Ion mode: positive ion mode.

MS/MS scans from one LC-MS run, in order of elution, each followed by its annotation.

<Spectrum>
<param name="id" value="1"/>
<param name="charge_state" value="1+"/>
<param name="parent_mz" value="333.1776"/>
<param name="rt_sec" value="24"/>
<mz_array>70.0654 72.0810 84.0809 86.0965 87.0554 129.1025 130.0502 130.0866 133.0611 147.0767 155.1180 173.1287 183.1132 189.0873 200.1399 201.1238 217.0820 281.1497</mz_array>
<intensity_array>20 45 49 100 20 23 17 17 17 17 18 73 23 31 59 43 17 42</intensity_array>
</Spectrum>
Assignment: Likely formula C13H24N4O6 ([M+H]+, ion C13H25N4O6+). (p = 0.96).
Peaks:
70.0654: C4H8N+
72.0810: C4H10N+
84.0809: C5H10N+
86.0965: C5H12N+
87.0554: C3H7N2O+
129.1025: C6H13N2O+
130.0502: C5H8NO3+
130.0866: C6H12NO2+
133.0611: C4H9N2O3+
147.0767: C5H11N2O3+
155.1180: C8H15N2O+
173.1287: C8H17N2O2+
183.1132: C9H15N2O2+
189.0873: C7H13N2O4+
200.1399: C9H18N3O2+
201.1238: C9H17N2O3+
217.0820: C8H13N2O5+

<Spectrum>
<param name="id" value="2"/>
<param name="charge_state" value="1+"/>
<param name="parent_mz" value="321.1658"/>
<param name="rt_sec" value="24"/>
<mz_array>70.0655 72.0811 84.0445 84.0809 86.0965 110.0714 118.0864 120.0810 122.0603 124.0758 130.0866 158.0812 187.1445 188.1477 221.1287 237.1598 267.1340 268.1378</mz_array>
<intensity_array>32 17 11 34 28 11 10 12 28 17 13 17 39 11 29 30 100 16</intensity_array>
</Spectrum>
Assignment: Likely formula C13H24N2O7 ([M+H]+, ion C13H25N2O7+). (p = 0.92).
Peaks:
70.0655: C4H8N+
72.0811: C4H10N+
84.0445: C4H6NO+
84.0809: C5H10N+
86.0965: C5H12N+
118.0864: C5H12NO2+
120.0810: C8H10N+
122.0603: C7H8NO+
124.0758: C7H10NO+
130.0866: C6H12NO2+
158.0812: C7H12NO3+
187.1445: C9H19N2O2+
221.1287: C12H17N2O2+
267.1340: C13H19N2O4+

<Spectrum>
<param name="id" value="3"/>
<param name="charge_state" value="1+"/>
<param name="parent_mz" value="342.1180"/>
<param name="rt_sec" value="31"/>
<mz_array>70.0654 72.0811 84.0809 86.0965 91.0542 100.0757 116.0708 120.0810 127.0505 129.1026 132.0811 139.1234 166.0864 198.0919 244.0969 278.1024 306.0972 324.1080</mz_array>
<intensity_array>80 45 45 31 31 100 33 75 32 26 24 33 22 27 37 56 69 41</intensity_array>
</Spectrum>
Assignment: Likely formula C15H19NO8 ([M+H]+, ion C15H20NO8+). (p = 0.93).
Possible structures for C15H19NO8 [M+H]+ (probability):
O=C(O)C(Cc1ccccc1)NC(=O)C1OC(O)C(O)C(O)C1O (in silico): 15%
O=CC(O)C(O)C(O)C(O)C(=O)NC(Cc1ccccc1)C(=O)O (in silico): 3%
not listed: 82%
Peaks:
70.0654: C4H8N+
72.0811: C4H10N+
84.0809: C5H10N+
86.0965: C5H12N+
91.0542: C7H7+
100.0757: C5H10NO+
116.0708: C5H10NO2+
120.0810: C8H10N+
132.0811: C9H10N+
166.0864: C9H12NO2+
198.0919: C13H12NO+
244.0969: C14H14NO3+
278.1024: C14H16NO5+
306.0972: C15H16NO6+
324.1080: C15H18NO7+

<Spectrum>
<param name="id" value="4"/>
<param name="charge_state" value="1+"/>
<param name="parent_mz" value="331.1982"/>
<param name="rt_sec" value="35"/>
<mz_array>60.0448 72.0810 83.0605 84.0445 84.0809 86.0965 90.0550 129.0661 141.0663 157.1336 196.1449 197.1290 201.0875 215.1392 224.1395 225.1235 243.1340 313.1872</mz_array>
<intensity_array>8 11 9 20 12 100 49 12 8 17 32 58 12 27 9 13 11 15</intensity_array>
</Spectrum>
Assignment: Likely formula C14H26N4O5 ([M+H]+, ion C14H27N4O5+). (p = 0.99).
Possible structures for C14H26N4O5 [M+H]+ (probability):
Gln-Leu-Ala, CC(C)CC(NC(=O)C(N)CCC(N)=O)C(=O)NC(C)C(=O)O: 23%
Gln-Ile-Ala, CCC(C)C(NC(=O)C(N)CCC(N)=O)C(=O)NC(C)C(=O)O: 3%
not listed: 74%
Peaks:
60.0448: C2H6NO+
72.0810: C4H10N+
83.0605: C4H7N2+
84.0445: C4H6NO+
84.0809: C5H10N+
86.0965: C5H12N+
90.0550: C3H8NO2+
129.0661: C5H9N2O2+
141.0663: C6H9N2O2+
157.1336: C8H17N2O+
196.1449: C10H18N3O+
197.1290: C10H17N2O2+
201.0875: C8H13N2O4+
215.1392: C10H19N2O3+
224.1395: C11H18N3O2+
225.1235: C11H17N2O3+
243.1340: C11H19N2O4+
313.1872: C14H25N4O4+

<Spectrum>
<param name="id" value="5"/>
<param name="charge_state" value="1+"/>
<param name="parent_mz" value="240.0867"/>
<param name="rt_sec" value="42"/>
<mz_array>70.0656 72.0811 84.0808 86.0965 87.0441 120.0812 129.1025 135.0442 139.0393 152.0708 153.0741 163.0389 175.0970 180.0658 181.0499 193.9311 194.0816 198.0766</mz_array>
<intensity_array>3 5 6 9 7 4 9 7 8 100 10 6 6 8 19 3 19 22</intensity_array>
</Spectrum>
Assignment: [M+H]+, C11H13NO5, CC(=O)NC(Cc1ccc(O)c(O)c1)C(=O)O, N-Acetyl-3-hydroxy-L-tyrosine [level 2] A positional isomer or stereoisomer could give the same spectrum.
Peaks:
70.0656: C4H8N+
72.0811: C4H10N+
84.0808: C5H10N+
87.0441: C4H7O2+
135.0442: C8H7O2+
139.0393: C7H7O3+
152.0708: C8H10NO2+
163.0389: C9H7O3+
180.0658: C9H10NO3+
181.0499: C9H9O4+ (piece *C(Cc1ccc(O)c(O)c1)C(=O)O)
194.0816: C10H12NO3+
198.0766: C9H12NO4+

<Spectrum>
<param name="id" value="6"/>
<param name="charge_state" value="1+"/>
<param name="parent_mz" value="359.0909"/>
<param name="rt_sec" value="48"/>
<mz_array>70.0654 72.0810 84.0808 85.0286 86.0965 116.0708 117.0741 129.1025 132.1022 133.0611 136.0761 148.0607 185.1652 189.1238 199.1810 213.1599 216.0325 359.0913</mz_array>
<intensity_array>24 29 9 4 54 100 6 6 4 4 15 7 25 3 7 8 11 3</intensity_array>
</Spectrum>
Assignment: Likely formula C14H18N2O7S ([M+H]+, ion C14H19N2O7S+). Class: Carboxylic acids and derivatives. (p = 0.95).
Possible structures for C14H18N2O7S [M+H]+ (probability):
NC(Cc1ccc(OS(=O)(=O)O)cc1)C(=O)N1CCCC1C(=O)O (in silico): 21%
not listed: 79%
Peaks:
70.0654: C4H8N+
72.0810: C4H10N+
84.0808: C5H10N+
86.0965: C5H12N+
116.0708: C5H10NO2+
129.1025: C6H13N2O+
132.1022: C6H14NO2+
136.0761: C8H10NO+
148.0607: C5H10NO4+
216.0325: C8H10NO4S+
359.0913: C14H19N2O7S+ (precursor)

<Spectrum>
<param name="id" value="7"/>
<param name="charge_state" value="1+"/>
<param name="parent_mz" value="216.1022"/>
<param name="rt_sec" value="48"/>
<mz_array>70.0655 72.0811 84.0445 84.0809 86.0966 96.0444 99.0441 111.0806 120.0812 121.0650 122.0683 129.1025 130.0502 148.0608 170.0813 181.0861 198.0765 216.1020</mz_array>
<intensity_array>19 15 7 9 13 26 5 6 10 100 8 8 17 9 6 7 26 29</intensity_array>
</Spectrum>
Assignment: Ion formula C13H14NO2+; adduct and structure open. (p = 0.98).
Peaks:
70.0655: C4H8N+
84.0445: C4H6NO+
84.0809: C5H10N+
96.0444: C5H6NO+
99.0441: C5H7O2+
111.0806: C7H11O+
120.0812: C8H10N+
121.0650: C8H9O+
216.1020: C13H14NO2+ (precursor)

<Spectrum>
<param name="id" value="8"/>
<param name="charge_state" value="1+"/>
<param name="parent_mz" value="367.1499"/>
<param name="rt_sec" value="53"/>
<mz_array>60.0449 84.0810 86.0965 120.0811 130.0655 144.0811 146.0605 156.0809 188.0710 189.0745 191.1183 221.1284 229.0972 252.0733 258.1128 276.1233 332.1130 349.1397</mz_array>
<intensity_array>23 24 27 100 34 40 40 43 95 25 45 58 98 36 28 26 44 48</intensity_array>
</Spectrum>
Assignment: Likely formula C17H22N2O7 ([M+H]+, ion C17H23N2O7+). (p = 0.97).
Possible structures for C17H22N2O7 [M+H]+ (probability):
1-beta-D-Glucopyranosyl-L-tryptophan, NC(Cc1cn(C2OC(CO)C(O)C(O)C2O)c2ccccc12)C(=O)O: 9%
Tryptophan 2-C-mannoside, NC(Cc1c(C2OC(CO)C(O)C(O)C2O)[nH]c2ccccc12)C(=O)O: 6%
not listed: 85%
Peaks:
60.0449: C2H6NO+
84.0810: C5H10N+
86.0965: C5H12N+
120.0811: C8H10N+
130.0655: C9H8N+
144.0811: C10H10N+
146.0605: C9H8NO+
156.0809: C11H10N+
188.0710: C11H10NO2+
191.1183: C11H15N2O+
221.1284: C12H17N2O2+
229.0972: C13H13N2O2+
258.1128: C15H16NO3+
276.1233: C15H18NO4+
332.1130: C17H18NO6+
349.1397: C17H21N2O6+

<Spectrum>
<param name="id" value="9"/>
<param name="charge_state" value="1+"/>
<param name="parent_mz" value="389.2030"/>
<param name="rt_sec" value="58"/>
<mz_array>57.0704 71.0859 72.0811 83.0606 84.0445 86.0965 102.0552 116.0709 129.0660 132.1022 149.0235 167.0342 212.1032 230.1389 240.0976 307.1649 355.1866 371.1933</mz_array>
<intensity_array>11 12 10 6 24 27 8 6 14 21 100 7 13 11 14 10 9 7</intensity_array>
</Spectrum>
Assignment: Likely formula C16H28N4O7 ([M+H]+, ion C16H29N4O7+). (p = 0.97).
Possible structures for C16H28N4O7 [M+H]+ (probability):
Glu-Gln-Leu, CC(C)CC(NC(=O)C(CCC(N)=O)NC(=O)C(N)CCC(=O)O)C(=O)O: 18%
Gln-Glu-Leu, CC(C)CC(NC(=O)C(CCC(=O)O)NC(=O)C(N)CCC(N)=O)C(=O)O: 6%
Glu-Gln-Ile, CCC(C)C(NC(=O)C(CCC(N)=O)NC(=O)C(N)CCC(=O)O)C(=O)O: 4%
not listed: 72%
Peaks:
57.0704: C4H9+
71.0859: C5H11+
72.0811: C4H10N+
83.0606: C4H7N2+
84.0445: C4H6NO+
86.0965: C5H12N+
102.0552: C4H8NO2+
116.0709: C5H10NO2+
129.0660: C5H9N2O2+
132.1022: C6H14NO2+
149.0235: C8H5O3+
167.0342: C8H7O4+
212.1032: C9H14N3O3+
230.1389: C11H20NO4+
240.0976: C10H14N3O4+
371.1933: C16H27N4O6+

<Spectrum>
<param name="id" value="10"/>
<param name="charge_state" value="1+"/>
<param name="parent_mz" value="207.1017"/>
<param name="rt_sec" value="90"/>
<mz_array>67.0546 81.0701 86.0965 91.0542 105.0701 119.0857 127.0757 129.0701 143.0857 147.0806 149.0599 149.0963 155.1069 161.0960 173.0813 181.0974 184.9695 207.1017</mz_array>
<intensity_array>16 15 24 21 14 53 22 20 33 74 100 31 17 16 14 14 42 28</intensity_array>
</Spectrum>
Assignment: The ion is best explained as C12H15O3+.
Peaks:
67.0546: C5H7+
81.0701: C6H9+
91.0542: C7H7+
105.0701: C8H9+
119.0857: C9H11+
127.0757: C7H11O2+
129.0701: C10H9+
143.0857: C11H11+
147.0806: C10H11O+
149.0599: C9H9O2+
149.0963: C10H13O+
161.0960: C11H13O+
207.1017: C12H15O3+ (precursor)

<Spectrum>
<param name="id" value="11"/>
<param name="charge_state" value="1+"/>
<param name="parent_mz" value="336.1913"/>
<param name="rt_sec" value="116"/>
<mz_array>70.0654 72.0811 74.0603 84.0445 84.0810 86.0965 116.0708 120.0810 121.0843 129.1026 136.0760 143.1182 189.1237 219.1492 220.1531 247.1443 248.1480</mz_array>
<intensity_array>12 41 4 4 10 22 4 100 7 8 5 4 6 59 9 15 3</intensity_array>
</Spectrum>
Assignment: Likely formula C17H25N3O4 ([M+H]+, ion C17H26N3O4+). (p = 0.98).
Possible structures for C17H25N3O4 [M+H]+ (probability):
Phe-Val-Ala, CC(NC(=O)C(NC(=O)C(N)Cc1ccccc1)C(C)C)C(=O)O: 45%
Phe-Ala-Val, CC(NC(=O)C(N)Cc1ccccc1)C(=O)NC(C(=O)O)C(C)C: 8%
not listed: 47%
Peaks:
70.0654: C4H8N+
72.0811: C4H10N+
84.0445: C4H6NO+
84.0810: C5H10N+
86.0965: C5H12N+
116.0708: C5H10NO2+
120.0810: C8H10N+
129.1026: C6H13N2O+
136.0760: C8H10NO+
189.1237: C8H17N2O3+
219.1492: C13H19N2O+
247.1443: C14H19N2O2+

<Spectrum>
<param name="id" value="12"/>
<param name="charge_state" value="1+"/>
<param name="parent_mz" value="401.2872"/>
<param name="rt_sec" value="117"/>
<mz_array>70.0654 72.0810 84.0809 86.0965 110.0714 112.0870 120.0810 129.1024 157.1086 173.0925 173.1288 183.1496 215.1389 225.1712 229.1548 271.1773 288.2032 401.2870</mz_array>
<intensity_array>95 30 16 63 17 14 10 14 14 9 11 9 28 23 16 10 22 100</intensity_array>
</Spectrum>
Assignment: [M+H]+ of C18H36N6O4: isoleucylleucylarginine, CCC(C)C(N)C(=O)NC(CC(C)C)C(=O)NC(CCCN=C(N)N)C(=O)O, or an isomer much like it. Class: Polypeptides. (p = 0.90).
Peaks:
70.0654: C4H8N+
72.0810: C4H10N+
84.0809: C5H10N+
86.0965: C5H12N+
110.0714: C5H8N3+
112.0870: C5H10N3+
120.0810: C8H10N+
129.1024: C6H13N2O+
157.1086: C6H13N4O+
173.0925: C7H13N2O3+
173.1288: C8H17N2O2+
183.1496: C10H19N2O+
215.1389: C10H19N2O3+
225.1712: C11H21N4O+
229.1548: C11H21N2O3+
271.1773: C12H23N4O3+
288.2032: C12H26N5O3+
401.2870: C18H37N6O4+ (precursor)

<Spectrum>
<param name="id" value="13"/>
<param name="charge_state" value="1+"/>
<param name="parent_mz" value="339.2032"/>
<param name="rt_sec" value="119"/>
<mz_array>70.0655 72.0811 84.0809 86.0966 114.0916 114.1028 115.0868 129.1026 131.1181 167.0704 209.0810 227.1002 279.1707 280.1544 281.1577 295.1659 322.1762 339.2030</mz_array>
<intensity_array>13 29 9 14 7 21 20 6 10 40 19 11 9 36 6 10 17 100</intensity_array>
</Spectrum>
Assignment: Likely formula C16H26N4O4 ([M+H]+, ion C16H27N4O4+). (p = 0.92).
Possible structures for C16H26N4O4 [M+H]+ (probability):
COc1cc(CCC(=O)NCCCCN=C(N)N)cc(OC)c1O (in silico): 12%
not listed: 88%
Peaks:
70.0655: C4H8N+
72.0811: C4H10N+
84.0809: C5H10N+
86.0966: C5H12N+
114.0916: C6H12NO+
114.1028: C5H12N3+
115.0868: C5H11N2O+
129.1026: C6H13N2O+
131.1181: C6H15N2O+
167.0704: C9H11O3+
209.0810: C11H13O4+
279.1707: C15H23N2O3+
280.1544: C15H22NO4+
295.1659: C15H23N2O4+
322.1762: C16H24N3O4+
339.2030: C16H27N4O4+ (precursor)

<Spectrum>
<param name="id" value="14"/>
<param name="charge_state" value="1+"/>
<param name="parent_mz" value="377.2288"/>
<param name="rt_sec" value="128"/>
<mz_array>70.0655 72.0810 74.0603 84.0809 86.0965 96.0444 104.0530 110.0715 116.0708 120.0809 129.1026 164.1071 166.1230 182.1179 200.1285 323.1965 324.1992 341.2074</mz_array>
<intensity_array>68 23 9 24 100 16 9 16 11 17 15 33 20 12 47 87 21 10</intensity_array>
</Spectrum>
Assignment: Likely formula C17H32N2O7 ([M+H]+, ion C17H33N2O7+). (p = 0.87).
Peaks:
70.0655: C4H8N+
72.0810: C4H10N+
74.0603: C3H8NO+
84.0809: C5H10N+
86.0965: C5H12N+
96.0444: C5H6NO+
116.0708: C5H10NO2+
120.0809: C8H10N+
129.1026: C6H13N2O+
164.1071: C10H14NO+
166.1230: C10H16NO+
182.1179: C10H16NO2+
200.1285: C10H18NO3+
323.1965: C17H27N2O4+
341.2074: C17H29N2O5+

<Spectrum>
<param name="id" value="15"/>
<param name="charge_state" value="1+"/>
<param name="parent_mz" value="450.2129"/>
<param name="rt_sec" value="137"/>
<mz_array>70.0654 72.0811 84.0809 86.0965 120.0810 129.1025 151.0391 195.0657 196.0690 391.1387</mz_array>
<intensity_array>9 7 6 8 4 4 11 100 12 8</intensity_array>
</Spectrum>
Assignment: Ion formula C23H32NO8+; adduct and structure open. (p = 0.95).
Possible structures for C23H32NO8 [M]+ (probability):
COc1cc(C(O)C(CO)Oc2ccc(C(=O)OCC[N+](C)(C)C)cc2OC)ccc1O (in silico): 17%
not listed: 83%
Peaks:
151.0391: C8H7O3+
195.0657: C10H11O4+
391.1387: C20H23O8+

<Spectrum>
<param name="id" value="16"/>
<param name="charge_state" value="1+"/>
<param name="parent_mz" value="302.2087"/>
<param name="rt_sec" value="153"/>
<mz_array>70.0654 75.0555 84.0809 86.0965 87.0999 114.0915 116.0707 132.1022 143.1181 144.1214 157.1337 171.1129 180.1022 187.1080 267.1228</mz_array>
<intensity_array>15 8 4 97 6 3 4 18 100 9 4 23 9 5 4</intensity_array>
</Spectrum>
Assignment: Level 3: related to the [M+H]+ ion of Gly-Ile, CCC(C)C(NC(=O)CN)C(=O)O, with +C6H11NO (+113.0841 Da). (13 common, 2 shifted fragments) Formula C14H27N3O4, [M+H]+. Treat the relationship as a lead only.
Peaks:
70.0654: C4H8N+
75.0555: C2H7N2O+
84.0809: C5H10N+
86.0965: C5H12N+
116.0707: C5H10NO2+
132.1022: C6H14NO2+
143.1181: C7H15N2O+
171.1129: C8H15N2O2+

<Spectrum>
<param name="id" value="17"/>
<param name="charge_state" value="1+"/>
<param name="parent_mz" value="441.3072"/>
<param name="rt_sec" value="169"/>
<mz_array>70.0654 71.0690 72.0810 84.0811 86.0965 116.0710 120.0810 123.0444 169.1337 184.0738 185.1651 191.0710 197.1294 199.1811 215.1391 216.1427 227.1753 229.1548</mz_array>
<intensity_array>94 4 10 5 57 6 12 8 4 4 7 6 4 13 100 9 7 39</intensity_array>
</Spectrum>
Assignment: Likely formula C22H40N4O5 ([M+H]+, ion C22H41N4O5+). Class: Polypeptides. (p = 0.97).
Possible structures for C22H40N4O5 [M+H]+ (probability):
CCC(C)C(NC(=O)C(N)CC(C)C)C(=O)N1CCCC1C(=O)NC(C(=O)O)C(C)C (in silico): 4%
CC(C)CC(N)C(=O)NC(CC(C)C)C(=O)N1CCCC1C(=O)NC(C(=O)O)C(C)C (in silico): 3%
CCC(C)C(N)C(=O)NC(C(=O)N1CCCC1C(=O)NC(C(=O)O)C(C)C)C(C)CC (in silico): 3%
not listed: 90%
Peaks:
70.0654: C4H8N+
72.0810: C4H10N+
84.0811: C5H10N+
86.0965: C5H12N+
116.0710: C5H10NO2+
120.0810: C8H10N+
123.0444: C7H7O2+
185.1651: C10H21N2O+
191.0710: C11H11O3+
197.1294: C10H17N2O2+
199.1811: C11H23N2O+
215.1391: C10H19N2O3+
227.1753: C12H23N2O2+
229.1548: C11H21N2O3+

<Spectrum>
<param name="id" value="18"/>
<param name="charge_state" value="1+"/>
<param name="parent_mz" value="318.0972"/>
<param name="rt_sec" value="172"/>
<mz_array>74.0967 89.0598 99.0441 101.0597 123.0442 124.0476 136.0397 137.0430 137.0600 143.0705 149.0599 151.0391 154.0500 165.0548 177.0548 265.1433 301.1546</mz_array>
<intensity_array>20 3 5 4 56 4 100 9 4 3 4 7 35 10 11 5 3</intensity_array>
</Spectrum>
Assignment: Likely formula C16H15NO6 ([M+H]+, ion C16H16NO6+). Class: Benzene and substituted derivatives. (p = 0.96).
Peaks:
99.0441: C5H7O2+
123.0442: C7H7O2+
136.0397: C7H6NO2+
137.0600: C8H9O2+
149.0599: C9H9O2+
151.0391: C8H7O3+
154.0500: C7H8NO3+
165.0548: C9H9O3+
177.0548: C10H9O3+

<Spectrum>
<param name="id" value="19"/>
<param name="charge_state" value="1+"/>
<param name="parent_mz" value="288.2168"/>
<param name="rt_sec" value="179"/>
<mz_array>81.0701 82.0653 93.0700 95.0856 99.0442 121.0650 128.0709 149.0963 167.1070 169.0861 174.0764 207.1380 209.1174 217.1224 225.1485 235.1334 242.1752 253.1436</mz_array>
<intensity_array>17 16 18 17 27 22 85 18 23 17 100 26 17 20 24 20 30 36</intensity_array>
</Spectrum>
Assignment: Ion formula C15H30NO4+; adduct and structure open. (p = 0.95).
Peaks:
81.0701: C6H9+
93.0700: C7H9+
95.0856: C7H11+
99.0442: C5H7O2+
121.0650: C8H9O+
149.0963: C10H13O+
174.0764: C7H12NO4+
207.1380: C13H19O2+
225.1485: C13H21O3+
242.1752: C13H24NO3+

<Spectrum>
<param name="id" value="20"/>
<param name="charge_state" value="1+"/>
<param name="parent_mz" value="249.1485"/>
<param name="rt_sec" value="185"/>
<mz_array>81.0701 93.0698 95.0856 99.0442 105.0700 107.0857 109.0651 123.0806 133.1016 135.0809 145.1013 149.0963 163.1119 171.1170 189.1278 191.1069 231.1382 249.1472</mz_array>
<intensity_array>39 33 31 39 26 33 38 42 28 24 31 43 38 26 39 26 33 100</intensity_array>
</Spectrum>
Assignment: No annotation.

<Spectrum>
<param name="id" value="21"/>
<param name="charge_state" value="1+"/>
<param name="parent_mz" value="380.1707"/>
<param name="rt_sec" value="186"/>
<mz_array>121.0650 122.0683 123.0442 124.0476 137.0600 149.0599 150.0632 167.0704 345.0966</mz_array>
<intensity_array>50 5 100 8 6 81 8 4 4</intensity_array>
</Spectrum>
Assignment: Likely formula C19H22O7 ([M+NH4]+, ion C19H26NO7+). (p = 0.97).
Peaks:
121.0650: C8H9O+
123.0442: C7H7O2+
137.0600: C8H9O2+
149.0599: C9H9O2+
167.0704: C9H11O3+

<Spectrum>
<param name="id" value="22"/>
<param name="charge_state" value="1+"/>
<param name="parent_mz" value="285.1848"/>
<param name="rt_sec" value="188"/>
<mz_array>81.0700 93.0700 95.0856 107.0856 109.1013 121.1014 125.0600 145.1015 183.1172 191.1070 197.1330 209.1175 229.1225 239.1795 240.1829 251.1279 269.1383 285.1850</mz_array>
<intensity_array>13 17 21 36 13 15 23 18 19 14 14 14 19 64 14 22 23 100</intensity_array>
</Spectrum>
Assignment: Ion formula C19H25O2+; adduct and structure open. (p = 1.00).
Peaks:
81.0700: C6H9+
93.0700: C7H9+
95.0856: C7H11+
107.0856: C8H11+
109.1013: C8H13+
121.1014: C9H13+
125.0600: C7H9O2+
145.1015: C11H13+
183.1172: C14H15+
191.1070: C12H15O2+
197.1330: C15H17+
229.1225: C15H17O2+
239.1795: C18H23+
285.1850: C19H25O2+ (precursor)

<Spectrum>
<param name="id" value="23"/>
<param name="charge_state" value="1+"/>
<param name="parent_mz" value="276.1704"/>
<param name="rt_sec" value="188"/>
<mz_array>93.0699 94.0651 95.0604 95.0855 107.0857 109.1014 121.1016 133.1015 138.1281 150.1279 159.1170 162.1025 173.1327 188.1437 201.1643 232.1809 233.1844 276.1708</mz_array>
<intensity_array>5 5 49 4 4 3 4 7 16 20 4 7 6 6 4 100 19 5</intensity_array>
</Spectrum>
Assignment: Ion formula C15H22N3O2+; adduct and structure open. (p = 0.95).
Possible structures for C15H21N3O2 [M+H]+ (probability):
CCCCCc1cccn1C(Cc1cnc[nH]1)C(=O)O (in silico): 12%
not listed: 88%
Peaks:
93.0699: C7H9+
94.0651: C6H8N+
95.0604: C5H7N2+
95.0855: C7H11+
107.0857: C8H11+
133.1015: C10H13+
138.1281: C9H16N+
150.1279: C10H16N+
162.1025: C9H12N3+
173.1327: C13H17+
188.1437: C13H18N+
232.1809: C14H22N3+
276.1708: C15H22N3O2+ (precursor)

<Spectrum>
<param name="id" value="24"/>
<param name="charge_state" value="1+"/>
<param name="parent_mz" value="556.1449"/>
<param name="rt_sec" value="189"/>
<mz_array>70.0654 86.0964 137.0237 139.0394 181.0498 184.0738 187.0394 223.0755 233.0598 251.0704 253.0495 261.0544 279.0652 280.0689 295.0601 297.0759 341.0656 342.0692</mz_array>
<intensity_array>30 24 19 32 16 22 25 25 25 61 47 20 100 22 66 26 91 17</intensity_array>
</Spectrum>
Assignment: Ion formula C27H26NO12+; adduct and structure open. (p = 1.00).
Peaks:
137.0237: C7H5O3+
139.0394: C7H7O3+
181.0498: C9H9O4+
184.0738: C9H12O4+•
187.0394: C11H7O3+
223.0755: C15H11O2+
233.0598: C16H9O2+
251.0704: C16H11O3+
253.0495: C15H9O4+
261.0544: C17H9O3+
279.0652: C17H11O4+
295.0601: C17H11O5+
297.0759: C17H13O5+
341.0656: C18H13O7+

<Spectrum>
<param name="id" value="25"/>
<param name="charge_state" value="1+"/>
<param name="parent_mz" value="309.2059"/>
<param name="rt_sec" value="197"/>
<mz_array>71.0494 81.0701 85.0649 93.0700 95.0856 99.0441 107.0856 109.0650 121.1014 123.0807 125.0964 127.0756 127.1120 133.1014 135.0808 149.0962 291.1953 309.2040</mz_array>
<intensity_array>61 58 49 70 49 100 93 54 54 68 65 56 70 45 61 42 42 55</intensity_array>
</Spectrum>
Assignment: Unknown.

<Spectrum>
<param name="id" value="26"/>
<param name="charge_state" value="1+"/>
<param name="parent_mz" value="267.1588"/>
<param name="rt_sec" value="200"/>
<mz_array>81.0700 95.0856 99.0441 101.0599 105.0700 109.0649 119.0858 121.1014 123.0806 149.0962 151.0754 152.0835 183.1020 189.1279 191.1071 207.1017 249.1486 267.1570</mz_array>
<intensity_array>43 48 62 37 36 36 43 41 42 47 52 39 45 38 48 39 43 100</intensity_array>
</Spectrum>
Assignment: Not annotated.

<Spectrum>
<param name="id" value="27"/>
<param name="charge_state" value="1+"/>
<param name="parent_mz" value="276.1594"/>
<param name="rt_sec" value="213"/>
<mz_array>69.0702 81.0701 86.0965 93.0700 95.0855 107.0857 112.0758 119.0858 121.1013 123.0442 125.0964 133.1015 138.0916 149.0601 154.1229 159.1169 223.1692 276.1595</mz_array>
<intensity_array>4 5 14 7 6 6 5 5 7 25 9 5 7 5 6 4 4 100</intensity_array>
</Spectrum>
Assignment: Likely formula C16H21NO3 ([M+H]+, ion C16H22NO3+). (p = 0.95).
Possible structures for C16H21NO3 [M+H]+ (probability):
O=C(C=CCCc1ccc(O)c(O)c1)N1CCCCC1 (in silico): 15%
not listed: 85%
Peaks:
69.0702: C5H9+
81.0701: C6H9+
86.0965: C5H12N+
93.0700: C7H9+
95.0855: C7H11+
107.0857: C8H11+
112.0758: C6H10NO+
119.0858: C9H11+
121.1013: C9H13+
123.0442: C7H7O2+
125.0964: C8H13O+
133.1015: C10H13+
138.0916: C8H12NO+
149.0601: C9H9O2+
154.1229: C9H16NO+
159.1169: C12H15+
276.1595: C16H22NO3+ (precursor)

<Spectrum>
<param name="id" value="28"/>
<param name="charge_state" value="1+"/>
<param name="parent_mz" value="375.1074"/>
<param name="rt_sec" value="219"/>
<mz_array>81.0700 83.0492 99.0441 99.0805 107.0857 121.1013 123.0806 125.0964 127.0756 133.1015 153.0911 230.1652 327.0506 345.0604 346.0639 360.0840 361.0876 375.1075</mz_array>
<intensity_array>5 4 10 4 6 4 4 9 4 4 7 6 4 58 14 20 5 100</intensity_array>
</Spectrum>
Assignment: Likely formula C19H18O8 ([M+H]+, ion C19H19O8+). Class: Flavonoids. (p = 1.00).
Possible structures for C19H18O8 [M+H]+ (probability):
skullcapflavone II, COc1cccc(O)c1-c1cc(=O)c2c(O)c(OC)c(OC)c(OC)c2o1: 20%
Calycopterin, COc1c(OC)c(O)c2c(=O)c(OC)c(-c3ccc(O)cc3)oc2c1OC: 9%
Araneosol, COc1ccc(-c2oc3c(OC)c(O)c(OC)c(O)c3c(=O)c2OC)cc1: 3%
8-Methoxycirsilineol, COc1cc(-c2cc(=O)c3c(O)c(OC)c(OC)c(OC)c3o2)ccc1O: 3%
COc1c(OC)c(O)c2c(=O)c(OC)c(-c3cccc(O)c3)oc2c1OC: 3%
not listed: 62%
Peaks:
81.0700: C6H9+
83.0492: C5H7O+
99.0441: C5H7O2+
99.0805: C6H11O+
107.0857: C8H11+
121.1013: C9H13+
123.0806: C8H11O+
125.0964: C8H13O+
127.0756: C7H11O2+
133.1015: C10H13+
153.0911: C9H13O2+
327.0506: C17H11O7+
345.0604: C17H13O8+
360.0840: C18H16O8+•
375.1075: C19H19O8+ (precursor)

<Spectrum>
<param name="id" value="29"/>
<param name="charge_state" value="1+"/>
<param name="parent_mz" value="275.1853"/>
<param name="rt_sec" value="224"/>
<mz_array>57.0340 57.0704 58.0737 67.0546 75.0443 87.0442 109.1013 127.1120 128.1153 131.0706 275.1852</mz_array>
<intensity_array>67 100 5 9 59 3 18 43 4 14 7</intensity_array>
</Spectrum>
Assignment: Ion formula C14H27O5+; adduct and structure open. Class: Glycerolipids. (p = 1.00).
Possible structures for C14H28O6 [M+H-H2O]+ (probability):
[3-(2,3-dihydroxypropoxy)-2-hydroxypropyl] octanoate, CCCCCCCC(=O)OCC(O)COCC(O)CO: 30%
[1-(2,3-dihydroxypropoxy)-3-hydroxypropan-2-yl] octanoate, CCCCCCCC(=O)OC(CO)COCC(O)CO: 5%
not listed: 65%
Peaks:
57.0340: C3H5O+
57.0704: C4H9+
67.0546: C5H7+
75.0443: C3H7O2+
109.1013: C8H13+
127.1120: C8H15O+
131.0706: C6H11O3+
275.1852: C14H27O5+ (precursor)
